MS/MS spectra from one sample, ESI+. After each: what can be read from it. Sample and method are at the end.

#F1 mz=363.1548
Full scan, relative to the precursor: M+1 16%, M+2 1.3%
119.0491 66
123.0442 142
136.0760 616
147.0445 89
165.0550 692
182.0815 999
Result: The ion is C18H23N2O6+. Likely class: Carboxylic acids and derivatives. tR 93 s. Collision energy 32.
Peaks: 119.0491 = C8H7O+; 123.0442 = C7H7O2+; 136.0760 = C8H10NO+; 147.0445 = C9H7O2+; 165.0550 = C9H9O3+; 182.0815 = C9H12NO3+

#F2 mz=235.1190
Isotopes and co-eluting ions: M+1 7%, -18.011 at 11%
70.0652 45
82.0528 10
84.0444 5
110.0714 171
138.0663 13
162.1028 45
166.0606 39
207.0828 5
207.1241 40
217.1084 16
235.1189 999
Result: [M+H]+, C11H14N4O2, O=C1NC(Cc2cnc[nH]2)C(=O)N2CCCC12, Cyclo(his-pro) [level 2]. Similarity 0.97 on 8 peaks. tR 93 s. Collision energy 32.
Peaks: 70.0652 = C4H8N+; 110.0714 = C5H8N3+; 138.0663 = C6H8N3O+ (C5H7NO lost); 162.1028 = C9H12N3+ (C2H3NO2 lost); 166.0606 = C7H8N3O2+ (C4H7N lost); 207.1241 = C10H15N4O+ (CO lost); 217.1084 = C11H13N4O+ (H2O lost); 235.1189 = precursor

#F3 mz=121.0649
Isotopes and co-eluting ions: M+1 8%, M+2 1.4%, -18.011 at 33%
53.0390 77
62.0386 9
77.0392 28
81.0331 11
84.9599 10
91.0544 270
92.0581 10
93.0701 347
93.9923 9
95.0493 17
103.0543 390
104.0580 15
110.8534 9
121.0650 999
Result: The ion is C8H9O+. Possibly formed in the source. tR 94 s. Collision energy 32.
Peaks: 53.0390 = C4H5+ (C4H4O lost); 77.0392 = C6H5+ (C2H4O lost); 91.0544 = C7H7+ (CH2O lost); 93.0701 = C7H9+ (CO lost); 95.0493 = C6H7O+ (C2H2 lost); 103.0543 = C8H7+ (H2O lost); 121.0650 = precursor

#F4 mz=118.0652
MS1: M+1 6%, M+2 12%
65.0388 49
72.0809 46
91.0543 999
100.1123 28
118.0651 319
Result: The ion is C8H8N+. tR 94 s. Collision energy 32.
Peaks: 65.0388 = C5H5+ (C3H3N lost); 91.0543 = C7H7+ (HCN lost); 118.0651 = precursor

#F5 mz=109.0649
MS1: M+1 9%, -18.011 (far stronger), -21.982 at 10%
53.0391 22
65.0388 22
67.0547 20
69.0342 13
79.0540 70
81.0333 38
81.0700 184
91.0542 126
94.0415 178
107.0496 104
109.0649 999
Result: C7H9O+; most likely C7H8O as [M+H]+. No structure assigned. tR 94 s. Collision energy 32.
Ranked candidates for C7H8O [M+H]+: p-cresol, Cc1ccc(O)cc1 0.16; O-Cresol, Cc1ccccc1O 0.10; Cc1cccc(O)c1 0.05; Benzyl alcohol, OCc1ccccc1 0.04; not listed 0.65
Peaks: 53.0391 = C4H5+ (C3H4O lost); 65.0388 = C5H5+ (C2H4O lost); 67.0547 = C5H7+ (C2H2O lost); 69.0342 = C4H5O+ (C3H4 lost); 79.0540 = C6H7+ (CH2O lost); 81.0333 = C5H5O+ (C2H4 lost); 81.0700 = C6H9+ (CO lost); 91.0542 = C7H7+ (H2O lost); 94.0415 = C6H6O+•; 109.0649 = precursor

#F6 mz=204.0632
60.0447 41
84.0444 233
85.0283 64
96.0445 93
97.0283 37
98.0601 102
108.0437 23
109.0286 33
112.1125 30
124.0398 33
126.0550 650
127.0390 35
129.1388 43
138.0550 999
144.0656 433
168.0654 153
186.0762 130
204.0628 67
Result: The ion is C9H11NNaO3+. This ion alone may not settle the call. tR 94 s. Collision energy 32.
Peaks: 60.0447 = C2H6NO+; 84.0444 = C4H6NO+; 85.0283 = C4H5O2+; 96.0445 = C5H6NO+; 98.0601 = C5H8NO+; 126.0550 = C6H8NO2+ (C3H3NaO lost); 138.0550 = C7H8NO2+ (C2H3NaO lost); 144.0656 = C6H10NO3+ (C3HNa lost); 168.0654 = C8H10NO3+ (CHNa lost); 204.0628 = precursor

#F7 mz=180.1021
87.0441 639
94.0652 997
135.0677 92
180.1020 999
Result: The ion is C10H14NO2+. tR 94 s. Collision energy 32.
Peaks: 87.0441 = C4H7O2+ (C6H7N lost); 94.0652 = C6H8N+ (C4H6O2 lost); 180.1020 = precursor

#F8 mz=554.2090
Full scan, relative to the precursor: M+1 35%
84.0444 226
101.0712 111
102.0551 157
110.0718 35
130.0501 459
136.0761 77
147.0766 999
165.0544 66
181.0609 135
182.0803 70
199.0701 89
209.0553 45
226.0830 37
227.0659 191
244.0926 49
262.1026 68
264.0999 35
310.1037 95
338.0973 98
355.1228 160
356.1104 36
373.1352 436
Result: C23H32N5O11+; most likely C23H31N5O11 as [M+H]+. No structure assigned. tR 94 s. Collision energy 32.
Ranked candidates for C23H31N5O11 [M+H]+: NC(=O)CCC(NC(=O)C(CC(=O)O)NC(=O)C(N)CCC(=O)O)C(=O)NC(Cc1ccc(O)cc1)C(=O)O (in silico) 0.11; NC(=O)CCC(NC(=O)CC(NC(=O)C(N)CCC(=O)O)C(=O)NC(Cc1ccc(O)cc1)C(=O)O)C(=O)O (in silico) 0.03; not listed 0.86
Peaks: 84.0444 = C4H6NO+; 101.0712 = C4H9N2O+; 102.0551 = C4H8NO2+; 130.0501 = C5H8NO3+; 136.0761 = C8H10NO+; 147.0766 = C5H11N2O3+; 165.0544 = C9H9O3+; 181.0609 = C8H9N2O3+; 209.0553 = C9H9N2O4+; 227.0659 = C9H11N2O5+; 244.0926 = C9H14N3O5+; 262.1026 = C9H16N3O6+; 310.1037 = C13H16N3O6+; 373.1352 = C14H21N4O8+

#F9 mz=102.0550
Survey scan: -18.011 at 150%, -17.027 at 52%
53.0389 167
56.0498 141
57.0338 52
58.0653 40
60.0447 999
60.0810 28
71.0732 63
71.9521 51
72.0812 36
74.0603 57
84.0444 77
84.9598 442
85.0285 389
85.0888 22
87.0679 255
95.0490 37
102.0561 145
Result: The ion is C4H8NO2+. Possibly formed in the source. tR 95 s. Collision energy 32.
Peaks: 56.0498 = C3H6N+ (CH2O2 lost); 57.0338 = C3H5O+ (CH3NO lost); 58.0653 = C3H8N+ (CO2 lost); 60.0447 = C2H6NO+ (C2H2O lost); 74.0603 = C3H8NO+ (CO lost); 84.0444 = C4H6NO+ (H2O lost); 85.0285 = C4H5O2+ (NH3 lost); 102.0561 = precursor

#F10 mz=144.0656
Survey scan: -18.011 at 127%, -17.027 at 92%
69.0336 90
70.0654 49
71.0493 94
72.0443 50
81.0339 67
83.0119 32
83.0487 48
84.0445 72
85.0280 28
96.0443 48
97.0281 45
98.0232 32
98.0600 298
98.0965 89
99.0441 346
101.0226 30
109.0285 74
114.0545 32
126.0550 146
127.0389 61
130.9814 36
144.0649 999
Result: The ion is C6H10NO3+. Possibly formed in the source. Co-elutes with F6, which gives this ion as a fragment: possibly formed in the source. tR 95 s. Collision energy 32.
Peaks: 69.0336 = C4H5O+ (C2H5NO2 lost); 70.0654 = C4H8N+ (C2H2O3 lost); 71.0493 = C4H7O+ (C2H3NO2 lost); 72.0443 = C3H6NO+ (C3H4O2 lost); 81.0339 = C5H5O+ (CH5NO2 lost); 83.0119 = C4H3O2+ (C2H7NO lost); 83.0487 = C5H7O+ (CH3NO2 lost); 84.0445 = C4H6NO+ (C2H4O2 lost); 85.0280 = C4H5O2+ (C2H5NO lost); 96.0443 = C5H6NO+ (CH4O2 lost); 97.0281 = C5H5O2+ (CH5NO lost); 98.0232 = C4H4NO2+ (C2H6O lost); 98.0600 = C5H8NO+ (CH2O2 lost); 99.0441 = C5H7O2+ (CH3NO lost); 101.0226 = C4H5O3+ (C2H5N lost); 109.0285 = C6H5O2+ (H2O + NH3 lost); 114.0545 = C5H8NO2+ (CH2O lost); 126.0550 = C6H8NO2+ (H2O lost); 127.0389 = C6H7O3+ (NH3 lost); 144.0649 = precursor

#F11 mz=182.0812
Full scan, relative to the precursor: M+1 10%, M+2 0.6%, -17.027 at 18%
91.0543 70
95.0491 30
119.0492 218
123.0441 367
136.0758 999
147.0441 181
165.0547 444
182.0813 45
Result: Putatively Tyrosine (C9H11NO3, [M+H]+): NC(Cc1ccc(O)cc1)C(=O)O. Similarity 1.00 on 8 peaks. tR 95 s. Collision energy 32.
Peaks: 91.0543 = C7H7+ (C2H5NO3 lost); 95.0491 = C6H7O+ (C3H5NO2 lost); 119.0492 = C8H7O+ (CH5NO2 lost); 123.0441 = C7H7O2+ (C2H5NO lost); 136.0758 = C8H10NO+ (CH2O2 lost); 147.0441 = C9H7O2+ (H2O + NH3 lost); 165.0547 = C9H9O3+ (NH3 lost); 182.0813 = precursor

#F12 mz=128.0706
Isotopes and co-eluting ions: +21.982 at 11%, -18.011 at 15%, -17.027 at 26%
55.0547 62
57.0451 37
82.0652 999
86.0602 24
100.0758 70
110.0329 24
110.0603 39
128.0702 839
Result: The ion is C6H10NO2+. tR 96 s. Collision energy 32.
Ranked candidates: O=C(O)C1=NCCCC1 as [M+H]+ 0.26; Isoguvacine, O=C(O)C1=CCNCC1 as [M+H]+ 0.07; O=C(O)C1CCC(O)CN1 as [M+H-H2O]+ 0.04; 4-Methylene-proline, C=C1CNC(C(=O)O)C1 as [M+H]+ 0.04; not listed 0.59
Peaks: 55.0547 = C4H7+ (C2H3NO2 lost); 82.0652 = C5H8N+ (CH2O2 lost); 100.0758 = C5H10NO+ (CO lost); 128.0702 = precursor

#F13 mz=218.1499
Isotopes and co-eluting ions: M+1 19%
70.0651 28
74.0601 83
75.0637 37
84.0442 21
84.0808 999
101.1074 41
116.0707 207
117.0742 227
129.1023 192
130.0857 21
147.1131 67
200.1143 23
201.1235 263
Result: The ion is C9H20N3O3+. tR 96 s. Collision energy 32.
Peaks: 74.0601 = C3H8NO+; 84.0808 = C5H10N+; 101.1074 = C5H13N2+; 116.0707 = C5H10NO2+; 129.1023 = C6H13N2O+ (C3H7NO2 lost); 147.1131 = C6H15N2O2+ (C3H5NO lost); 201.1235 = C9H17N2O3+ (NH3 lost)

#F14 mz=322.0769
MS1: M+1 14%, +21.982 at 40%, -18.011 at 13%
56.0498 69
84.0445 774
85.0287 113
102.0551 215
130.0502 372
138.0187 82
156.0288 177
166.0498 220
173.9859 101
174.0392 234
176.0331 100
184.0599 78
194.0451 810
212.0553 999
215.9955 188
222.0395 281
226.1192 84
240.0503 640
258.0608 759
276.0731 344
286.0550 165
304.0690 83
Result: C11H16NO10+; most likely C11H15NO10 as [M+H]+. No structure assigned. tR 99 s. Collision energy 32.
Ranked candidates for C11H15NO10 [M+H]+: O=C(O)CCC(NC(=O)CC(O)(CC(=O)O)C(=O)O)C(=O)O 0.37; O=C(O)CCC(NC(=O)C(O)(CC(=O)O)CC(=O)O)C(=O)O 0.11; NC(CCC(=O)O)C(=O)OC(CC(=O)O)(CC(=O)O)C(=O)O 0.06; not listed 0.46
Peaks: 56.0498 = C3H6N+; 84.0445 = C4H6NO+; 85.0287 = C4H5O2+; 102.0551 = C4H8NO2+; 130.0502 = C5H8NO3+; 138.0187 = C6H4NO3+; 156.0288 = C6H6NO4+; 166.0498 = C8H8NO3+; 174.0392 = C6H8NO5+; 184.0599 = C8H10NO4+; 194.0451 = C9H8NO4+; 212.0553 = C9H10NO5+; 222.0395 = C10H8NO5+; 240.0503 = C10H10NO6+ (CH6O4 lost); 258.0608 = C10H12NO7+ (CH2O2 + H2O lost); 286.0550 = C11H12NO8+ (2 H2O lost)

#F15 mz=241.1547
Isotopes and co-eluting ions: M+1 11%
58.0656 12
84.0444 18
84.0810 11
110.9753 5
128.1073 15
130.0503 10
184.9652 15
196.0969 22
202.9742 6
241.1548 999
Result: The ion is C12H21N2O3+. tR 101 s. Collision energy 32.
Peaks: 58.0656 = C3H8N+; 84.0444 = C4H6NO+; 84.0810 = C5H10N+; 128.1073 = C7H14NO+; 130.0503 = C5H8NO3+; 196.0969 = C10H14NO3+ (C2H7N lost); 241.1548 = precursor

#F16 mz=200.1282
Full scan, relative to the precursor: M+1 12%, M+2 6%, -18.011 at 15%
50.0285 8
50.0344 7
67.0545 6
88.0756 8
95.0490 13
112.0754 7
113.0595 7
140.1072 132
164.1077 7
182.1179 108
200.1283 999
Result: The ion is C10H18NO3+. tR 101 s. Collision energy 32.
Peaks: 67.0545 = C5H7+; 88.0756 = C4H10NO+; 95.0490 = C6H7O+; 112.0754 = C6H10NO+ (C4H8O2 lost); 113.0595 = C6H9O2+ (C4H9NO lost); 140.1072 = C8H14NO+ (C2H4O2 lost); 164.1077 = C10H14NO+ (2 H2O lost); 182.1179 = C10H16NO2+ (H2O lost); 200.1283 = precursor

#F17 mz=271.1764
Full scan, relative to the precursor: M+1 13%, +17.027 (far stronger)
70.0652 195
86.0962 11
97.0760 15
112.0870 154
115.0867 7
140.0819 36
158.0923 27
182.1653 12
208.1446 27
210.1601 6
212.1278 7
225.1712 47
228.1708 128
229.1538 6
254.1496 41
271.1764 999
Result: The ion is C12H23N4O3+. tR 102 s. Collision energy 32.
Peaks: 70.0652 = C4H8N+; 86.0962 = C5H12N+; 97.0760 = C5H9N2+; 112.0870 = C5H10N3+; 140.0819 = C6H10N3O+; 158.0923 = C6H12N3O2+; 182.1653 = C10H20N3+ (C2H3NO3 lost); 208.1446 = C11H18N3O+ (CH5NO2 lost); 225.1712 = C11H21N4O+ (CH2O2 lost); 228.1708 = C11H22N3O2+ (HNCO lost); 254.1496 = C12H20N3O3+ (NH3 lost); 271.1764 = precursor

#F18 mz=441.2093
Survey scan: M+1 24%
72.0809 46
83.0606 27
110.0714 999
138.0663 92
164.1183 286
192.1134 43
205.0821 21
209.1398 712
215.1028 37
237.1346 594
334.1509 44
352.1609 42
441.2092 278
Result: C18H29N6O7+; most likely C18H28N6O7 as [M+H]+. No structure assigned. tR 102 s. Collision energy 32.
Ranked candidates for C18H28N6O7 [M+H]+: CC(NC(=O)C(CC(=O)O)NC(=O)C(NC(=O)C(N)Cc1cnc[nH]1)C(C)C)C(=O)O (in silico) 0.21; not listed 0.79
Peaks: 72.0809 = C4H10N+; 110.0714 = C5H8N3+; 138.0663 = C6H8N3O+; 164.1183 = C9H14N3+; 192.1134 = C10H14N3O+; 209.1398 = C10H17N4O+; 237.1346 = C11H17N4O2+; 334.1509 = C15H20N5O4+; 352.1609 = C15H22N5O5+ (C3H7NO2 lost); 441.2092 = precursor

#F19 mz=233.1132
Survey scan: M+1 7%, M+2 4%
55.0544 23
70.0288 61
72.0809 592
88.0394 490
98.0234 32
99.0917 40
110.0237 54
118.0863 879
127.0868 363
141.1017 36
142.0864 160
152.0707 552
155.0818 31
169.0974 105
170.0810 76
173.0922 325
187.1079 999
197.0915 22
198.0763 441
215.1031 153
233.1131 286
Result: Level 3: related to the [M+H]+ ion of aspartylleucine, CC(C)CC(NC(=O)C(N)CC(=O)O)C(=O)O, with -CH2 (-14.0157 Da). (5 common, 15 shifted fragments) So [M+H]+ of C9H16N2O5. Probably one CH2 fewer (demethylated form or lower homolog); the site is not known. The scaffold is a hypothesis. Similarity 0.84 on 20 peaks. tR 103 s. Collision energy 32.
Peaks: 55.0544 = C4H7+; 70.0288 = C3H4NO+; 72.0809 = C4H10N+; 88.0394 = C3H6NO2+; 98.0234 = C4H4NO2+; 99.0917 = C5H11N2+; 110.0237 = C5H4NO2+; 118.0863 = C5H12NO2+; 127.0868 = C6H11N2O+; 141.1017 = C7H13N2O+ (C2H4O4 lost); 142.0864 = C7H12NO2+ (C2H5NO3 lost); 152.0707 = C8H10NO2+ (CH7NO3 lost); 155.0818 = C7H11N2O2+ (C2H6O3 lost); 169.0974 = C8H13N2O2+ (CH2O2 + H2O lost); 170.0810 = C8H12NO3+ (CH5NO2 lost); 173.0922 = C7H13N2O3+ (C2H4O2 lost); 187.1079 = C8H15N2O3+ (CH2O2 lost); 198.0763 = C9H12NO4+ (H2O + NH3 lost); 215.1031 = C9H15N2O4+ (H2O lost); 233.1131 = precursor

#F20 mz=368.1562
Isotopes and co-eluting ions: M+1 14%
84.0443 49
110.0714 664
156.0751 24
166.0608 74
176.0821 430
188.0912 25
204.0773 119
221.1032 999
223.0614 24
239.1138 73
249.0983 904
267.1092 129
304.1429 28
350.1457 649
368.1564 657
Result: The ion is C15H22N5O6+. tR 103 s. Collision energy 32.
Ranked candidates: CC(O)C(NC(=O)C(Cc1cnc[nH]1)NC(=O)C(N)CCC(=O)O)C(=O)O as [M+H-H2O]+ 0.18; O=C1CCC(C(=O)NC(Cc2cnc[nH]2)C(=O)NC(CCO)C(=O)O)N1 as [M+H]+ (in silico) 0.03; not listed 0.79
Peaks: 84.0443 = C4H6NO+; 110.0714 = C5H8N3+; 166.0608 = C7H8N3O2+; 176.0821 = C9H10N3O+; 204.0773 = C10H10N3O2+; 221.1032 = C10H13N4O2+; 239.1138 = C10H15N4O3+; 249.0983 = C11H13N4O3+; 267.1092 = C11H15N4O4+; 350.1457 = C15H20N5O5+ (H2O lost); 368.1564 = precursor

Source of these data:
Species: Homo sapiens
MS platform: Thermo Q Exactive HF-X Orbitrap
Sample: clinical group: low semen quality; birth outcome: Not-live birth; material: seminal plasma; chromatography: Reversed phase; Acquity UPLC HSS T3 C18 (100 x 2.1mm, 1.8um); seminal quality: LSQ
Data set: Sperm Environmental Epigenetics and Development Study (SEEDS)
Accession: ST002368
